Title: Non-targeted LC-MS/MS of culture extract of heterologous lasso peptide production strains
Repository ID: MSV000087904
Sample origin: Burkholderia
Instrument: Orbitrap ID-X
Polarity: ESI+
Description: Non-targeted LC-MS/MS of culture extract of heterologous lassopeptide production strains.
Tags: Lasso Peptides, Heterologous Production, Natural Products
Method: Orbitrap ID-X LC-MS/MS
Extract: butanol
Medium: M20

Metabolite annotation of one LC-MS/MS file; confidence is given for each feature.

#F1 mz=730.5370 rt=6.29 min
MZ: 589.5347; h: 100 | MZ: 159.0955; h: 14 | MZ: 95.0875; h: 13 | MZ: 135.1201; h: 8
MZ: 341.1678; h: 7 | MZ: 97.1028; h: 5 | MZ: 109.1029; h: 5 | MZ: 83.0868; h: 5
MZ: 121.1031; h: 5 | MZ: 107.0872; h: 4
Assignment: Ion formula C40H77NO8P+; adduct and structure open. Class: Glycerophospholipids. (p = 0.96)

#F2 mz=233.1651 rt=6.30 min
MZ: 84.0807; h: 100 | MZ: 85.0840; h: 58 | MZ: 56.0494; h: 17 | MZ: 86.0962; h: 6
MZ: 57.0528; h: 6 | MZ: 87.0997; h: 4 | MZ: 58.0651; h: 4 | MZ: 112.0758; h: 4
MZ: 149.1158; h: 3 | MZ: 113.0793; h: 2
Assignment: Likely formula C14H20N2O ([M+H]+, ion C14H21N2O+). (p = 0.96).
Annotated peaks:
- 86.0962 = C5H12N+
- 84.0807 = C5H10N+
- 56.0494 = C3H6N+
Candidates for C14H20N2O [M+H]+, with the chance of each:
- Cc1cccc(C)c1NC(=O)C1CCCCN1: 0.30
- Pyrrocaine, Cc1cccc(C)c1NC(=O)CN1CCCC1: 0.18
- something else: 0.52

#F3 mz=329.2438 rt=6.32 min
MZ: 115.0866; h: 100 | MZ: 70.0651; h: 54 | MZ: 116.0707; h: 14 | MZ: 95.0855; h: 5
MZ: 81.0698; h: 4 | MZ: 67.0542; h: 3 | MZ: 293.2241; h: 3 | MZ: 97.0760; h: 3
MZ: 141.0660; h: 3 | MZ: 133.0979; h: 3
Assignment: Likely formula C17H32N2O4 ([M+H]+, ion C17H33N2O4+). Class: Carboxylic acids and derivatives. (p = 0.83).
Annotated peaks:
- 116.0707 = C5H10NO2+
- 115.0866 = C5H11N2O+
- 95.0855 = C7H11+
- 70.0651 = C4H8N+

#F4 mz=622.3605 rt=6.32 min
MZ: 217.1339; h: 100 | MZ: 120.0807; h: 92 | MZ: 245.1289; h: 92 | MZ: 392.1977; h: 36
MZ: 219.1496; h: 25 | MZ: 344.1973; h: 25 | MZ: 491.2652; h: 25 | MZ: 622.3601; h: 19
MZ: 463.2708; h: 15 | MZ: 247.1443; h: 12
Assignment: Likely formula C34H47N5O6 ([M+H]+, ion C34H48N5O6+). (p = 1.00).
Annotated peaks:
- 622.3601 = precursor
- 491.2652 = C28H35N4O4+
- 463.2708 = C27H35N4O3+
- 392.1977 = C23H26N3O3+
- 344.1973 = C19H26N3O3+
- 247.1443 = C14H19N2O2+
- 245.1289 = C14H17N2O2+
- 219.1496 = C13H19N2O+
- 217.1339 = C13H17N2O+
- 120.0807 = C8H10N+

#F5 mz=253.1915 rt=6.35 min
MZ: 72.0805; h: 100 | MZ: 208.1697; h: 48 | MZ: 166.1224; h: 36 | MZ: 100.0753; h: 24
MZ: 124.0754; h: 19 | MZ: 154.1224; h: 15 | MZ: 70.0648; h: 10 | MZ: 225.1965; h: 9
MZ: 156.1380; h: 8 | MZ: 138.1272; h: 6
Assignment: Ion formula C14H25N2O2+; adduct and structure open. (p = 0.98).
Annotated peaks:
- 225.1965 = C13H25N2O+ (CO lost)
- 208.1697 = C13H22NO+ (CH3NO lost)
- 166.1224 = C10H16NO+ (C4H9NO lost)
- 156.1380 = C9H18NO+ (C5H7NO lost)
- 154.1224 = C9H16NO+ (C5H9NO lost)
- 138.1272 = C9H16N+
- 124.0754 = C7H10NO+
- 100.0753 = C5H10NO+
- 72.0805 = C4H10N+
- 70.0648 = C4H8N+

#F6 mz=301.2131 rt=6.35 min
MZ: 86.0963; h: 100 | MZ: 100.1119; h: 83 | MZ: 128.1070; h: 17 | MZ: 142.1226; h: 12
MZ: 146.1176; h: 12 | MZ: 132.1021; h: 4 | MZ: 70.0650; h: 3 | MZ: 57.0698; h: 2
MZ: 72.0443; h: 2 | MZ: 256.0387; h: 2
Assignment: Likely formula C15H28N2O4 ([M+H]+, ion C15H29N2O4+). Class: Carboxylic acids and derivatives. (p = 0.94).
Annotated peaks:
- 146.1176 = C7H16NO2+
- 142.1226 = C8H16NO+
- 128.1070 = C7H14NO+
- 100.1119 = C6H14N+
- 86.0963 = C5H12N+

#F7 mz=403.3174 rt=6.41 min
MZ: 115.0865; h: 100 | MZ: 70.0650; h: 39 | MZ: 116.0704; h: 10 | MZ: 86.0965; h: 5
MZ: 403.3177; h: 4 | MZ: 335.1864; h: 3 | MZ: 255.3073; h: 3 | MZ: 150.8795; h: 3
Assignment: Likely formula C21H42N2O5 ([M+H]+, ion C21H43N2O5+). (p = 0.97).
Annotated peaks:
- 403.3177 = precursor
- 116.0704 = C5H10NO2+
- 115.0865 = C5H11N2O+
- 86.0965 = C5H12N+
- 70.0650 = C4H8N+
Candidates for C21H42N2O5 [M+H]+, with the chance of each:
- CCCCCCCCCCCCCC(O)C(O)C(=O)NC(CCCN)C(=O)O (in silico): 0.13
- NCCCC(NC(=O)CC(O)CCCCCCCCCCCCCO)C(=O)O (in silico): 0.07
- something else: 0.80

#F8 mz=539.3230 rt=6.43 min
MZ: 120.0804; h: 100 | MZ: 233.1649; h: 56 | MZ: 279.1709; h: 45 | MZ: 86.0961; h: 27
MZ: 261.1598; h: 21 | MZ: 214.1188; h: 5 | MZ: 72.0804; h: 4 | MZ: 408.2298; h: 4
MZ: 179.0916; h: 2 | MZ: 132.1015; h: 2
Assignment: Likely formula C30H42N4O5 ([M+H]+, ion C30H43N4O5+). (p = 0.96).
Annotated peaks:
- 279.1709 = C15H23N2O3+
- 261.1598 = C15H21N2O2+
- 233.1649 = C14H21N2O+
- 214.1188 = C9H16N3O3+
- 120.0804 = C8H10N+
- 86.0961 = C5H12N+
- 72.0804 = C4H10N+

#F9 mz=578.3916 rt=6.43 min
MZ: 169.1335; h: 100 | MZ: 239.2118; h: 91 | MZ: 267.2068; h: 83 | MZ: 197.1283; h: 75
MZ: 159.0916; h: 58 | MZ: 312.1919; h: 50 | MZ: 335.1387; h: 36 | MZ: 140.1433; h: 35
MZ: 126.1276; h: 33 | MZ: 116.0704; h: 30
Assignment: Likely formula C30H51N5O6 ([M+H]+, ion C30H52N5O6+). Class: Polypeptides. (p = 0.95).
Annotated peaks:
- 312.1919 = C15H26N3O4+
- 267.2068 = C15H27N2O2+
- 239.2118 = C14H27N2O+
- 197.1283 = C10H17N2O2+
- 169.1335 = C9H17N2O+
- 159.0916 = C10H11N2+
- 140.1433 = C9H18N+
- 126.1276 = C8H16N+
- 116.0704 = C5H10NO2+

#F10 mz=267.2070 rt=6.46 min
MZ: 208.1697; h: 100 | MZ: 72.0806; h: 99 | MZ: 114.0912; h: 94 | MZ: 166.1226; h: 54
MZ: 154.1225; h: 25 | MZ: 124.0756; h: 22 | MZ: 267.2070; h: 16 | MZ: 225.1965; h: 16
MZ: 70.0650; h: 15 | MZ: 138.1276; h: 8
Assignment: Ion formula C15H27N2O2+; adduct and structure open. (p = 0.99) Possibly an in-source product of F9.
Annotated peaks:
- 267.2070 = precursor
- 225.1965 = C13H25N2O+ (C2H2O lost)
- 208.1697 = C13H22NO+ (C2H5NO lost)
- 166.1226 = C10H16NO+
- 154.1225 = C9H16NO+
- 138.1276 = C9H16N+
- 124.0756 = C7H10NO+
- 114.0912 = C6H12NO+
- 72.0806 = C4H10N+
- 70.0650 = C4H8N+

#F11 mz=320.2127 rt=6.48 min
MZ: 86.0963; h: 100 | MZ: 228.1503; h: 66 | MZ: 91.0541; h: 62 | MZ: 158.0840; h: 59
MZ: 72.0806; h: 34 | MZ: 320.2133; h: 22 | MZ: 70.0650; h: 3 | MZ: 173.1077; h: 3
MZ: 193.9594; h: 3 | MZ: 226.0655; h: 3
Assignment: Ion formula C21H26N3+; adduct and structure open. (p = 0.99).
Annotated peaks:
- 320.2133 = precursor
- 228.1503 = C14H18N3+ (C7H8 lost)
- 158.0840 = C10H10N2+•
- 91.0541 = C7H7+
- 86.0963 = C5H12N+
- 72.0806 = C4H10N+

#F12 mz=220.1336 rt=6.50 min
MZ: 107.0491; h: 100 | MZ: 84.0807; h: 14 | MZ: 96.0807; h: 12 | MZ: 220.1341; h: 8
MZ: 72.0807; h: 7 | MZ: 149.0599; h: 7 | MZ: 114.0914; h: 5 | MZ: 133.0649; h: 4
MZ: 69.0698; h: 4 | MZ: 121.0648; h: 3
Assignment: Ion formula C13H18NO2+; adduct and structure open. (p = 0.99).
Annotated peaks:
- 220.1341 = precursor
- 149.0599 = C9H9O2+ (C4H9N lost)
- 114.0914 = C6H12NO+
- 107.0491 = C7H7O+
- 96.0807 = C6H10N+
- 84.0807 = C5H10N+
- 72.0807 = C4H10N+

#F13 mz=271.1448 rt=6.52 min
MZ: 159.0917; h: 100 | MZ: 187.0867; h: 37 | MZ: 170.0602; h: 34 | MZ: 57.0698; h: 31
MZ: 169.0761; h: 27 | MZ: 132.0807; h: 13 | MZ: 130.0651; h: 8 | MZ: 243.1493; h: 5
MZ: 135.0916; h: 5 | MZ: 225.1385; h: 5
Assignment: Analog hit: N-Acetyltryptophan | CC(=O)NC(Cc1c[nH]c2ccccc12)C(=O)O | [M+H-H2O]+ | delta +42.0470 | +C3H6. Ion formula C16H19N2O2+. The link is tentative.
Annotated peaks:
- 243.1493 = C15H19N2O+ (CO lost)
- 225.1385 = C15H17N2+ (CH2O2 lost)
- 187.0867 = C11H11N2O+ (C5H8O lost)
- 170.0602 = C11H8NO+
- 169.0761 = C11H9N2+
- 159.0917 = C10H11N2+
- 132.0807 = C9H10N+
- 130.0651 = C9H8N+

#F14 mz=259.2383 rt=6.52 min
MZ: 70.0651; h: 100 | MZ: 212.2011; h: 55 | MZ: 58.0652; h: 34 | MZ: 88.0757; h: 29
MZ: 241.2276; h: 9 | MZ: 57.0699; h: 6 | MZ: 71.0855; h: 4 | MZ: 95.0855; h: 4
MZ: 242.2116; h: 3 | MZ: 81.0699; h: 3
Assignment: Likely formula C14H30N2O2 ([M+H]+, ion C14H31N2O2+). (p = 0.99).
Annotated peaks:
- 241.2276 = C14H29N2O+ (H2O lost)
- 212.2011 = C13H26NO+ (CH5NO lost)
- 95.0855 = C7H11+
- 88.0757 = C4H10NO+
- 71.0855 = C5H11+
- 70.0651 = C4H8N+
- 58.0652 = C3H8N+
- 57.0699 = C4H9+

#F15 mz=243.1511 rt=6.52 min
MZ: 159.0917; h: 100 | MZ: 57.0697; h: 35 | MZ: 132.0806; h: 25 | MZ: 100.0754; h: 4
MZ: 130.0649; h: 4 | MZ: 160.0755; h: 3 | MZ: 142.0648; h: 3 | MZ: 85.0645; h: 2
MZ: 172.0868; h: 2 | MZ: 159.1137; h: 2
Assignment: Ion formula C15H19N2O+; adduct and structure open. (p = 0.99).
Annotated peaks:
- 159.0917 = C10H11N2+ (C5H8O lost)
- 132.0806 = C9H10N+
- 100.0754 = C5H10NO+
- 57.0697 = C4H9+

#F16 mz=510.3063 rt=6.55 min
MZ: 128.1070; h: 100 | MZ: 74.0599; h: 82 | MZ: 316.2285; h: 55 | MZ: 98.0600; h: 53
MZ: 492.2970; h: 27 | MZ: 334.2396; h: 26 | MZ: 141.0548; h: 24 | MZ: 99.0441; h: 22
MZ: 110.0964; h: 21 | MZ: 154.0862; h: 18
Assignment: Ion formula C27H44NO8+; adduct and structure open. (p = 1.00).
Annotated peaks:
- 492.2970 = C27H42NO7+ (H2O lost)
- 316.2285 = C20H30NO2+
- 154.0862 = C8H12NO2+
- 141.0548 = C7H9O3+
- 128.1070 = C7H14NO+
- 110.0964 = C7H12N+
- 99.0441 = C5H7O2+
- 98.0600 = C5H8NO+
- 74.0599 = C3H8NO+

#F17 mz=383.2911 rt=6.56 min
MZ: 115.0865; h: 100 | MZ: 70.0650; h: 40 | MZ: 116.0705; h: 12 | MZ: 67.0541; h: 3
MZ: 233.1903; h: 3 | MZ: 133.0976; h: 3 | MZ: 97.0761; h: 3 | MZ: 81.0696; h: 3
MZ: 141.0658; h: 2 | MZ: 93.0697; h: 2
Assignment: Likely formula C21H38N2O4 ([M+H]+, ion C21H39N2O4+). Class: Carboxylic acids and derivatives. (p = 0.85).
Annotated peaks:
- 116.0705 = C5H10NO2+
- 115.0865 = C5H11N2O+
- 70.0650 = C4H8N+

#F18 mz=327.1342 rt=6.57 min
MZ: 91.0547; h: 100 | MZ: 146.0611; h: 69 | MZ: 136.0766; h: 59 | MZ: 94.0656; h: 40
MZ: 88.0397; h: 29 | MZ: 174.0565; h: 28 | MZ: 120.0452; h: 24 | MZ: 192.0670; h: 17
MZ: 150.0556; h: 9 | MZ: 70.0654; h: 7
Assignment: Ion formula C18H19N2O4+; adduct and structure open. (p = 0.96).
Annotated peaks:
- 150.0556 = C8H8NO2+
- 136.0766 = C8H10NO+
- 120.0452 = C7H6NO+
- 94.0656 = C6H8N+
- 91.0547 = C7H7+
- 88.0397 = C3H6NO2+
- 70.0654 = C4H8N+

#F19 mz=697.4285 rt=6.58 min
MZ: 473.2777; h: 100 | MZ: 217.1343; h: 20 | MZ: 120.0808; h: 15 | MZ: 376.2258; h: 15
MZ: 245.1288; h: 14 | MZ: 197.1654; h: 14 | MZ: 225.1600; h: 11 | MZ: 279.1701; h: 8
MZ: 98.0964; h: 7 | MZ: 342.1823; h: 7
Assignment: Likely formula C37H56N6O7 ([M+H]+, ion C37H57N6O7+). Class: Polypeptides. (p = 0.93).
Annotated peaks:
- 279.1701 = C15H23N2O3+
- 245.1288 = C14H17N2O2+
- 225.1600 = C12H21N2O2+
- 217.1343 = C13H17N2O+
- 197.1654 = C11H21N2O+
- 120.0808 = C8H10N+
- 98.0964 = C6H12N+

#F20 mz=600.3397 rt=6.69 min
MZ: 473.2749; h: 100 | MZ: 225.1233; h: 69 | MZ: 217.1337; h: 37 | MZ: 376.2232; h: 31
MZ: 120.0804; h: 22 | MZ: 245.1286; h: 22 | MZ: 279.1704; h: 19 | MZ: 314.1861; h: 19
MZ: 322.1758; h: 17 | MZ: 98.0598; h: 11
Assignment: Likely formula C31H45N5O7 ([M+H]+, ion C31H46N5O7+). Class: Polypeptides. (p = 0.99).
Annotated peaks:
- 473.2749 = C25H37N4O5+
- 376.2232 = C20H30N3O4+
- 322.1758 = C16H24N3O4+
- 314.1861 = C18H24N3O2+
- 279.1704 = C15H23N2O3+
- 245.1286 = C14H17N2O2+
- 225.1233 = C11H17N2O3+
- 217.1337 = C13H17N2O+
- 120.0804 = C8H10N+
- 98.0598 = C5H8NO+

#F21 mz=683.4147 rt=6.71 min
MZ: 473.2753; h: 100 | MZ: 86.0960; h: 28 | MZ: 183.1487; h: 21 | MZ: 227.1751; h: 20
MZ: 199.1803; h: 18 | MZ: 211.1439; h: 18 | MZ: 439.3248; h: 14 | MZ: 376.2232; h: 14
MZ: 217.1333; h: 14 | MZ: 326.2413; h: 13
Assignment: Likely formula C36H54N6O7 ([M+H]+, ion C36H55N6O7+). Class: Polypeptides. (p = 0.93).
Annotated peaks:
- 473.2753 = C25H37N4O5+
- 439.3248 = C18H43N6O6+
- 376.2232 = C20H30N3O4+
- 326.2413 = C12H32N5O5+
- 227.1751 = C12H23N2O2+
- 217.1333 = C13H17N2O+
- 211.1439 = C11H19N2O2+
- 199.1803 = C11H23N2O+
- 183.1487 = C10H19N2O+
- 86.0960 = C5H12N+

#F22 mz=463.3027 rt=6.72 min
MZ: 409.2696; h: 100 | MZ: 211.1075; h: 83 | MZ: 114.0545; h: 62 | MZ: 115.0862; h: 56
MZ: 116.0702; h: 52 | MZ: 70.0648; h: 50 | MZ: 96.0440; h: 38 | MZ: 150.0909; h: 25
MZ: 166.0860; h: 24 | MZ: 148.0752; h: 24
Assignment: Likely formula C22H42N2O8 ([M+H]+, ion C22H43N2O8+). (p = 0.97).
Annotated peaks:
- 409.2696 = C22H37N2O5+ (3 H2O lost)
- 211.1075 = C10H15N2O3+
- 166.0860 = C9H12NO2+
- 150.0909 = C9H12NO+
- 148.0752 = C9H10NO+
- 116.0702 = C5H10NO2+
- 115.0862 = C5H11N2O+
- 114.0545 = C5H8NO2+
- 96.0440 = C5H6NO+
- 70.0648 = C4H8N+

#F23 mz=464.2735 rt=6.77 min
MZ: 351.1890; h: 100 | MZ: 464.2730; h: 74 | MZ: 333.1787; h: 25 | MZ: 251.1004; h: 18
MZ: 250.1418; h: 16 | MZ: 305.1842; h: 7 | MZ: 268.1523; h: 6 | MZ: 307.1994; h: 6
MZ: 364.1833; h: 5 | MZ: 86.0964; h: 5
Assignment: Likely formula C22H39N3O6 ([M+Na]+, ion C22H39N3NaO6+). Class: Carboxylic acids and derivatives. (p = 0.96).
Annotated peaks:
- 464.2730 = precursor
- 364.1833 = C16H27N3NaO5+
- 351.1890 = C16H28N2NaO5+
- 333.1787 = C16H26N2NaO4+
- 307.1994 = C15H28N2NaO3+
- 305.1842 = C15H26N2NaO3+
- 268.1523 = C12H23NNaO4+
- 251.1004 = C10H16N2NaO4+
- 250.1418 = C12H21NNaO3+
- 86.0964 = C5H12N+

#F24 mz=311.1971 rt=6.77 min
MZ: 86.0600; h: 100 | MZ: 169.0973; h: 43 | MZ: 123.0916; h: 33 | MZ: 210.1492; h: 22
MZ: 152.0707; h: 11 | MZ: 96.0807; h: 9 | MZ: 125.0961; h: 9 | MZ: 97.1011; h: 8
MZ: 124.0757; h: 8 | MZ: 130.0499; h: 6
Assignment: Tentative composition C16H27N2O4+. Class: Carboxylic acids and derivatives. (p = 0.82).
Annotated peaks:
- 210.1492 = C12H20NO2+
- 169.0973 = C8H13N2O2+
- 152.0707 = C8H10NO2+
- 130.0499 = C5H8NO3+
- 124.0757 = C7H10NO+
- 123.0916 = C7H11N2+
- 97.1011 = C7H13+
- 96.0807 = C6H10N+
- 86.0600 = C4H8NO+

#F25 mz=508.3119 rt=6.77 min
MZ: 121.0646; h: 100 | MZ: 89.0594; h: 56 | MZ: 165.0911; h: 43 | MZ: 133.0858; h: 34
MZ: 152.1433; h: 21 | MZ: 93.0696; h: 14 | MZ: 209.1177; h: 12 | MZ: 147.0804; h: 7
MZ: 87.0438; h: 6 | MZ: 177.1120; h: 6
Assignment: Ion formula C24H46NO10+; adduct and structure open. Class: Phenol ethers. (p = 1.00).
Annotated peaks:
- 209.1177 = C12H17O3+
- 177.1120 = C8H17O4+
- 165.0911 = C10H13O2+
- 152.1433 = C10H18N+
- 147.0804 = C10H11O+
- 133.0858 = C6H13O3+
- 121.0646 = C8H9O+
- 93.0696 = C7H9+
- 89.0594 = C4H9O2+
- 87.0438 = C4H7O2+

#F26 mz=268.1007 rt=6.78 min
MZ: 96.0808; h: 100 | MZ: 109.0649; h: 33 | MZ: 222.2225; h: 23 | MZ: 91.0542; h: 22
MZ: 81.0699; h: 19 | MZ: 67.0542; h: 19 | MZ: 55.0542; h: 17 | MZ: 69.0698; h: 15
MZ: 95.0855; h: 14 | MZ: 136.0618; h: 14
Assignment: Likely formula C13H17NO3S ([M+H]+, ion C13H18NO3S+). Class: Benzene and substituted derivatives. (p = 0.91).
Annotated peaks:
- 109.0649 = C7H9O+
- 96.0808 = C6H10N+
- 95.0855 = C7H11+
- 91.0542 = C7H7+
- 81.0699 = C6H9+
- 69.0698 = C5H9+
- 67.0542 = C5H7+
- 55.0542 = C4H7+
Candidates, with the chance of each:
- 5-cyanopentyl 4-methylbenzenesulfonate, Cc1ccc(S(=O)(=O)OCCCCCC#N)cc1 as [M+H]+: 0.30
- (cyclohexylideneamino) 4-methylbenzenesulfonate, Cc1ccc(S(=O)(=O)ON=C2CCCCC2)cc1 as [M+H]+: 0.07
- 6-[(4-methylphenyl)sulfonylamino]hexanoic acid, Cc1ccc(S(=O)(=O)NCCCCCC(=O)O)cc1 as [M+H-H2O]+: 0.03
- something else: 0.60

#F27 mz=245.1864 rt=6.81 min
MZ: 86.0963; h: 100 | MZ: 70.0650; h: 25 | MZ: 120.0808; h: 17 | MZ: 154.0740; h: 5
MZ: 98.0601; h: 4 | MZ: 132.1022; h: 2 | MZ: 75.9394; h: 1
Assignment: Likely formula C12H24N2O3 ([M+H]+, ion C12H25N2O3+). Class: Carboxylic acids and derivatives. (p = 0.99).
Annotated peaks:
- 120.0808 = C8H10N+
- 98.0601 = C5H8NO+
- 86.0963 = C5H12N+
- 70.0650 = C4H8N+
Candidates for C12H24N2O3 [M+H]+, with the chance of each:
- Isoleucylisoleucine, CCC(C)C(N)C(=O)NC(C(=O)O)C(C)CC: 0.08
- H-Leu-Ile-OH, CCC(C)C(NC(=O)C(N)CC(C)C)C(=O)O: 0.06
- Leucylleucine, CC(C)CC(N)C(=O)NC(CC(C)C)C(=O)O: 0.05
- H-Ile-Leu-OH, CCC(C)C(N)C(=O)NC(CC(C)C)C(=O)O: 0.04
- something else: 0.77

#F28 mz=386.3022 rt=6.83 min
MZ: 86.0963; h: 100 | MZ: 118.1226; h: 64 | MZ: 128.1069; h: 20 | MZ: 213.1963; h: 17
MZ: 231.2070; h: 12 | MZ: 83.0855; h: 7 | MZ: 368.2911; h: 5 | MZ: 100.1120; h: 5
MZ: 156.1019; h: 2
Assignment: Likely formula C20H39N3O4 ([M+H]+, ion C20H40N3O4+). (p = 0.98).
Annotated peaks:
- 368.2911 = C20H38N3O3+ (H2O lost)
- 231.2070 = C12H27N2O2+
- 213.1963 = C12H25N2O+
- 128.1069 = C7H14NO+
- 118.1226 = C6H16NO+
- 100.1120 = C6H14N+
- 86.0963 = C5H12N+
- 83.0855 = C6H11+
Candidates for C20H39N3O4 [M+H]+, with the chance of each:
- CCCCC(CO)NC(=O)C(CC(C)C)NC(=O)C(CC(C)C)NC(C)=O: 0.08
- CC(=O)NC(CC(C)C)C(=O)NC(CC(C)C)C(=O)NC(CO)CC(C)C (in silico): 0.03
- something else: 0.89

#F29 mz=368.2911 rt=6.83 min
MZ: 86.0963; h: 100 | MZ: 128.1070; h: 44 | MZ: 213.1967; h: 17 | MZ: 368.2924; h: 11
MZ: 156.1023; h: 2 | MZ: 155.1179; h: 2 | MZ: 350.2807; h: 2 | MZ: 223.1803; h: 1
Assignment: Likely formula C20H37N3O3 ([M+H]+, ion C20H38N3O3+). Class: Carboxylic acids and derivatives. (p = 0.91).
Annotated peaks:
- 368.2924 = precursor
- 213.1967 = C12H25N2O+
- 128.1070 = C7H14NO+
- 86.0963 = C5H12N+
Candidates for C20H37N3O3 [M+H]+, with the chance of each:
- CC(=O)NC(CC(C)C)C(=O)NC(CC(C)C)C(=O)NC1CCCCC1 (in silico): 0.12
- something else: 0.88

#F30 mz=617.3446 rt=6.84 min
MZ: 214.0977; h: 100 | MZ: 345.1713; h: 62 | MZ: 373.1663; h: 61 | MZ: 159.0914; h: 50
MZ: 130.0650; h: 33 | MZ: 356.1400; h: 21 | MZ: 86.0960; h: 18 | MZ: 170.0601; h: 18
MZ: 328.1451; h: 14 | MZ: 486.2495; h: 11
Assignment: Likely formula C34H44N6O5 ([M+H]+, ion C34H45N6O5+). Class: Polypeptides. (p = 1.00).
Annotated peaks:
- 486.2495 = C28H32N5O3+
- 373.1663 = C22H21N4O2+
- 356.1400 = C22H18N3O2+
- 345.1713 = C21H21N4O+
- 328.1451 = C21H18N3O+
- 214.0977 = C12H12N3O+
- 170.0601 = C11H8NO+
- 159.0914 = C10H11N2+
- 130.0650 = C9H8N+
- 86.0960 = C5H12N+
